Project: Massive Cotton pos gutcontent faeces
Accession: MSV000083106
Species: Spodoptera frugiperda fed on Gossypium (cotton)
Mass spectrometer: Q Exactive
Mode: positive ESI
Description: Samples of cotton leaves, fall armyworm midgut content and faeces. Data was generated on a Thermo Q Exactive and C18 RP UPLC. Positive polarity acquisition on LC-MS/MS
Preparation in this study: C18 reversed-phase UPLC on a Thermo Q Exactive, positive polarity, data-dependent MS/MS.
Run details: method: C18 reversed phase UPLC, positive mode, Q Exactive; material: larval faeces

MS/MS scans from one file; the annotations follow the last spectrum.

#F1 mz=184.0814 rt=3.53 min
tall (over 40%) | 103.039 [C4H7O3+ (loss of CH7NO3)]	149.045 [C5H9O5+ (loss of H2O + NH3)]
medium (10 to 40%) | 69.034 [C4H5O+]	85.029 [C4H5O2+ (loss of CH9NO4)]	113.024 [C5H5O3+ (loss of H9NO3)]	142.025
short (up to 10%) | 60.045	123.993	131.089	137.968	141.156	143.029	154.005	160.977	161.059
#F2 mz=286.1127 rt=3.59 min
tall (over 40%) | 93.055 [C3H9O3+]	141.018 [C6H5O4+]	208.014	226.954
medium (10 to 40%) | 57.034 [C3H5O+]	75.045 [C3H7O2+]	159.029 [C6H7O5+]	190.003	208.943	244.965	251.076	267.981
short (up to 10%) | 85.029 [C4H5O2+]	103.039	148.977	159.022	166.988	185.928	203.938	249.970
#F3 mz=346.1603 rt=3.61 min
tall (over 40%) | 227.103 [C10H15N2O4+]	328.150 [C14H22N3O6+ (loss of H2O)]
medium (10 to 40%) | 114.055 [C5H8NO2+]	144.065 [C6H10NO3+]	185.092 [C8H13N2O3+]	346.161 [precursor]
short (up to 10%) | 86.061	98.061 [C5H8NO+]	127.087 [C6H11N2O+]	133.049 [C5H9O4+]	142.087	179.055 [C6H11O6+]	183.113 [C9H15N2O2+]	186.076	187.108 [C8H15N2O3+]	203.102	210.124	238.119 [C11H16N3O3+]	282.145 [C13H20N3O4+ (loss of CH2O2 + H2O)]	286.140 [C12H20N3O5+ (loss of C2H4O2)]
#F4 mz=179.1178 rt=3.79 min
tall (over 40%) | 132.081 [C9H10N+ (loss of CH5NO)]	179.118 [precursor]
medium (10 to 40%) | 130.065 [C9H8N+ (loss of CH7NO)]	161.050
short (up to 10%) | 120.024	120.081	138.034	138.993	143.040
#F5 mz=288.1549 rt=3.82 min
tall (over 40%) | 288.155 [precursor]
medium (10 to 40%) | 84.081 [C5H10N+]	130.086 [C6H12NO2+]	188.139 [C8H18N3O2+]	212.091 [C10H14NO4+ (loss of C2H8N2O)]	230.102 [C10H16NO5+ (loss of C2H6N2)]
short (up to 10%) | 86.097 [C5H12N+]	100.040 [C4H6NO2+]	101.024 [C4H5O3+]	102.092 [C5H12NO+]	116.070 [C5H10NO2+]	118.050 [C4H8NO3+]	125.108 [C7H13N2+]	126.091 [C7H12NO+]	129.102 [C6H13N2O+]	143.118 [C7H15N2O+]	148.953	166.086 [C9H12NO2+]	183.824	184.097 [C9H14NO3+]	185.092 [C8H13N2O3+]	187.916	208.014	211.108 [C10H15N2O3+ (loss of C2H7NO2)]	228.942	247.130 [C10H19N2O5+ (loss of C2H3N)]	271.128
#F6 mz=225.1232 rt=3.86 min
tall (over 40%) | 134.097 [C9H12N+ (loss of C2H5NO3)]	181.134 [C10H17N2O+ (loss of CO2)]
medium (10 to 40%) | 84.081 [C5H10N+]	106.066 [C7H8N+]	225.123 [precursor]
short (up to 10%) | 66.941	86.071	95.086 [C7H11+]	103.932	132.081 [C9H10N+ (loss of C2H7NO3)]	137.968	147.990	163.123 [C10H15N2+ (loss of CH2O3)]	165.962	178.994	190.110
#F7 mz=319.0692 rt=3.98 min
tall (over 40%) | 57.034 [C3H5O+]	75.045 [C3H7O2+]	93.055 [C3H9O3+]	191.001 [C6H7O5S+]
medium (10 to 40%) | 85.029 [C4H5O2+]	109.029 [C6H5O2+]	127.039 [C6H7O3+]
short (up to 10%) | 72.894	77.064	81.034 [C5H5O+]	97.857	110.037	141.957	170.192	179.166	209.012 [C6H9O6S+]	214.968	224.757	263.849	273.308	308.367	308.973
#F8 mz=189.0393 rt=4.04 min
tall (over 40%) | 97.029 [C5H5O2+ (loss of C2H4O4)]	130.050	143.034 [C6H7O4+ (loss of CH2O2)]
medium (10 to 40%) | 56.965	74.976	115.039 [C5H7O3+ (loss of C2H2O3)]	125.024 [C6H5O3+ (loss of CH2O2 + H2O)]	147.945	160.976	165.955	178.986	189.039 [precursor]
short (up to 10%) | 58.908	72.957	84.045	84.960	103.960	129.935	148.019	148.027	171.028	172.060
#F9 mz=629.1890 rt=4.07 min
tall (over 40%) | 307.100 [C10H20NaO9+]	629.190 [precursor]
medium (10 to 40%) | 439.142 [C15H28NaO13+]
short (up to 10%) | 93.898	100.036	148.145	165.957	170.962	175.058 [C5H12NaO5+]	218.083	233.009	271.265	310.812	345.080 [C12H18NaO10+]	477.121 [C17H26NaO14+]	481.152
#F10 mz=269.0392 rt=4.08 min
tall (over 40%) | 176.992 [C3H7NaO5P+ (loss of C3H8O3)]	269.040 [precursor]
medium (10 to 40%) | 69.070 [C5H9+]	83.086 [C6H11+]	97.102	195.003 [C3H9NaO6P+ (loss of C3H6O2)]
short (up to 10%) | 57.071 [C4H9+]	71.086 [C5H11+]	81.071 [C6H9+]	95.086	97.091	111.117	115.037 [C3H8NaO3+]	121.102	131.111	135.117	136.070	182.957	210.817	213.001	251.030 [C6H13NaO7P+ (loss of H2O)]
#F11 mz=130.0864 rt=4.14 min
tall (over 40%) | 84.045 [C4H6NO+ (loss of C2H6O)]	84.081 [C5H10N+ (loss of CH2O2)]	97.008
medium (10 to 40%) | 57.071 [C4H9+ (loss of C2H3NO2)]	74.097 [C4H12N+ (loss of C2O2)]	78.998	120.024	130.086 [precursor]
short (up to 10%) | 71.050 [C4H7O+ (loss of C2H5NO)]	79.955	88.076 [C4H10NO+ (loss of C2H2O)]
#F12 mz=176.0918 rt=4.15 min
tall (over 40%) | 70.066 [C4H8N+]	76.040 [C2H6NO2+]	130.086 [C6H12NO2+ (loss of CH2O2)]
medium (10 to 40%) | 55.055 [C4H7+]	71.050 [C4H7O+]	74.024 [C2H4NO2+]	83.050 [C5H7O+ (loss of C2H7NO3)]	88.040 [C3H6NO2+ (loss of C4H8O2)]	88.076 [C4H10NO+ (loss of C3H4O3)]	101.060 [C5H9O2+ (loss of C2H5NO2)]	134.045 [C4H8NO4+ (loss of C3H6)]	134.081 [C5H12NO3+ (loss of C2H2O)]	158.081 [C7H12NO3+ (loss of H2O)]	176.092 [precursor]
short (up to 10%) | 57.034 [C3H5O+]	60.045	73.065 [C4H9O+]	102.019	106.992	116.034 [C4H6NO3+ (loss of C3H8O)]	116.071 [C5H10NO2+ (loss of C2H4O2)]	117.055	125.003	130.050 [C5H8NO3+ (loss of C2H6O)]	130.123	148.019	158.003	158.045	166.029
#F13 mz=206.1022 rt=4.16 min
tall (over 40%) | 106.050 [C3H8NO3+]	142.086 [C7H12NO2+ (loss of CH2O2 + H2O)]	146.081 [C6H12NO3+ (loss of C2H4O2)]	170.081 [C8H12NO3+ (loss of 2 H2O)]	188.092 [C8H14NO4+ (loss of H2O)]
medium (10 to 40%) | 55.055 [C4H7+]	60.045 [C2H6NO+]	76.040 [C2H6NO2+]	83.050 [C5H7O+]	88.040 [C3H6NO2+]	90.055 [C3H8NO2+]	101.060 [C5H9O2+]	158.081 [C7H12NO3+ (loss of CH4O2)]	160.097 [C7H14NO3+ (loss of CH2O2)]	206.102 [precursor]
short (up to 10%) | 67.055 [C5H7+]	69.071 [C5H9+]	72.045 [C3H6NO+]	73.065 [C4H9O+]	85.065	88.076 [C4H10NO+]	95.050 [C6H7O+]	98.024	98.061 [C5H8NO+]	100.076 [C5H10NO+]	106.087 [C4H12NO2+]	113.060 [C6H9O2+ (loss of C2H7NO3)]	116.034 [C4H6NO3+ (loss of C4H10O2)]	116.071	124.076 [C7H10NO+ (loss of CH6O4)]	128.071 [C6H10NO2+ (loss of C2H6O3)]	142.050 [C6H8NO3+ (loss of C2H8O2)]	160.060 [C6H10NO4+ (loss of C2H6O)]	161.071	175.074	182.981
#F14 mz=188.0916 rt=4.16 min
tall (over 40%) | 142.050 [C6H8NO3+ (loss of C2H6O)]	170.045
medium (10 to 40%) | 60.045 [C2H6NO+]	102.055 [C4H8NO2+ (loss of C4H6O2)]	114.055 [C5H8NO2+ (loss of C3H6O2)]	142.086 [C7H12NO2+ (loss of CH2O2)]	146.030	146.081 [C6H12NO3+ (loss of C2H2O)]	170.081 [C8H12NO3+ (loss of H2O)]	188.092 [precursor]
short (up to 10%) | 55.055	56.050 [C3H6N+]	67.055	76.040 [C2H6NO2+]	83.050 [C5H7O+]	84.081 [C5H10N+]	100.076 [C5H10NO+ (loss of C3H4O3)]	101.060 [C5H9O2+ (loss of C3H5NO2)]	106.050 [C3H8NO3+ (loss of C5H6O)]	110.060	124.076 [C7H10NO+ (loss of CH2O2 + H2O)]	125.060	128.019	128.071 [C6H10NO2+ (loss of C2H4O2)]	130.087 [C6H12NO2+ (loss of C2H2O2)]	147.031	147.050	152.071	153.055 [C8H9O3+ (loss of H2O + NH3)]	161.107	164.998
#F15 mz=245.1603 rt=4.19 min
tall (over 40%) | 245.161 [precursor]
medium (10 to 40%) | 86.097 [C5H12N+]	158.081 [C7H12NO3+ (loss of C3H9N3)]
short (up to 10%) | 60.045 [C2H6NO+]	69.071 [C5H9+]	70.066 [C4H8N+]	71.061 [C3H7N2+]	72.081 [C4H10N+]	87.100	88.087 [C3H10N3+]	113.035 [C4H5N2O2+]	113.071 [C5H9N2O+]	113.964	114.092 [C6H12NO+]	115.087 [C5H11N2O+]	116.071 [C5H10NO2+]	128.951	131.974	157.097 [C7H13N2O2+ (loss of C3H8N2O)]	158.093 [C6H12N3O2+ (loss of C4H9NO)]	158.129 [C7H16N3O+ (loss of C3H5NO2)]	161.132	162.007	173.128 [C8H17N2O2+ (loss of C2H4N2O)]	175.108 [C7H15N2O3+ (loss of C3H6N2)]	175.119 [C6H15N4O2+ (loss of C4H6O)]	184.970	200.103 [C8H14N3O3+ (loss of C2H7N)]	202.920	203.150 [C8H19N4O2+ (loss of C2H2O)]	203.894	203.936	221.905	226.954	227.139	228.135 [C10H18N3O3+ (loss of NH3)]
#F16 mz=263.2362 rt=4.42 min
tall (over 40%) | 245.226 [C18H29+ (loss of H2O)]	263.237 [precursor]
medium (10 to 40%) | 67.055 [C5H7+]	81.070 [C6H9+]	84.960	95.086 [C7H11+]	109.102 [C8H13+]	121.101 [C9H13+]	123.117 [C9H15+]	133.101 [C10H13+]	137.133 [C10H17+]	143.997	147.117 [C11H15+]	161.132 [C12H17+]	162.007	173.013	175.148 [C13H19+ (loss of C5H12O)]	178.977	179.980	203.059	220.906	221.070
short (up to 10%) | 83.086 [C6H11+]	107.086 [C8H11+]	113.964	119.086 [C9H11+]	131.974	132.982	133.975	135.117 [C10H15+]	148.019	181.082	189.164 [C14H21+ (loss of C4H10O)]	202.895	205.091
#F17 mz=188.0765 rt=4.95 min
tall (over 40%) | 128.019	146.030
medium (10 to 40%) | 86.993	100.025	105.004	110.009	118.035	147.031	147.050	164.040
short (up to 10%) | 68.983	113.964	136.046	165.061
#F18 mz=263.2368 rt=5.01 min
tall (over 40%) | 245.226 [C18H29+ (loss of H2O)]	263.237 [precursor]
medium (10 to 40%) | 67.055 [C5H7+]	81.070 [C6H9+]	84.960	95.086 [C7H11+]	109.101 [C8H13+]	123.117 [C9H15+]	133.101 [C10H13+]	147.117 [C11H15+]	173.013	178.977	181.081	203.059	220.906	221.069
short (up to 10%) | 57.071 [C4H9+]	69.071 [C5H9+]	83.086 [C6H11+]	85.065 [C5H9O+]	93.070 [C7H9+]	105.070 [C8H9+]	119.086 [C9H11+]	121.102 [C9H13+]	131.975	135.117 [C10H15+]	137.133 [C10H17+]	149.133 [C11H17+]	161.133 [C12H17+]	175.148 [C13H19+ (loss of C5H12O)]	177.163 [C13H21+ (loss of C5H10O)]	189.164 [C14H21+ (loss of C4H10O)]	219.115	222.074	243.970	257.283

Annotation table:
F1 (184.0814): Likely formula C5H10O6 ([M+NH4]+, ion C5H14NO6+). Confidence 0.96.
Possible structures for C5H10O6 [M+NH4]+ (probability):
Xylonic acid, O=C(O)C(O)C(O)C(O)CO, p=0.44
other, p=0.56
F2 (286.1127): Likely formula C9H16O9 ([M+NH4]+, ion C9H20NO9+).
F3 (346.1603): Likely formula C14H23N3O7 ([M+H]+, ion C14H24N3O7+).
Possible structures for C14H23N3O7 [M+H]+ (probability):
CC(=O)NC(CCNC(CCN1CCC1C(=O)O)C(=O)O)C(=O)O (in silico), p=0.15
other, p=0.85
F4 (179.1178): Ion formula C10H15N2O+; adduct and structure open. Confidence 1.00.
F5 (288.1549): Likely formula C12H21N3O5 ([M+H]+, ion C12H22N3O5+). Confidence 0.92.
F6 (225.1232): Ion formula C11H17N2O3+; adduct and structure open.
F7 (319.0692): Likely formula C9H18O10S ([M+H]+, ion C9H19O10S+). Confidence 0.96.
Possible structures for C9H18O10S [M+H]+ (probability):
O=S(=O)(O)CC1OC(OCC(O)CO)C(O)C(O)C1O, p=0.48
O=S(=O)(O)CC1OC(OC(CO)CO)C(O)C(O)C1O, p=0.12
other, p=0.40
F8 (189.0393): Ion formula C7H9O6+; adduct and structure open. Confidence 1.00.
F9 (629.1890): Likely formula C22H38O19 ([M+Na]+, ion C22H38NaO19+). Confidence 0.97.
Possible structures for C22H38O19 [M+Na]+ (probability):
COC1C(C(=O)O)OC(OC2C(OC3COC(OC(CO)C(O)C(O)CO)C(O)C3O)OCC(O)C2O)C(O)C1O, p=0.45
other, p=0.55
F10 (269.0392): Likely formula C6H15O8P ([M+Na]+, ion C6H15NaO8P+).
Possible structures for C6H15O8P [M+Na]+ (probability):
glycero-3-phospho-(1'-glycerol), O=P(O)(OCC(O)CO)OCC(O)CO, p=0.41
bis(1,3-dihydroxypropan-2-yl) hydrogen phosphate, O=P(O)(OC(CO)CO)OC(CO)CO, p=0.08
other, p=0.51
F11 (130.0864): Ion formula C6H12NO2+; adduct and structure open.
F12 (176.0918): Likely formula C7H13NO4 ([M+H]+, ion C7H14NO4+).
F13 (206.1022): Likely formula C8H15NO5 ([M+H]+, ion C8H16NO5+). Confidence 0.97.
F14 (188.0916): Ion formula C8H14NO4+; adduct and structure open. Confidence 0.99.
F15 (245.1603): Tentative composition C10H21N4O3+.
F16 (263.2362): Ion formula C18H31O+; adduct and structure open.
F17 (188.0765): No annotation.
F18 (263.2368): Ion formula C18H31O+; adduct and structure open.
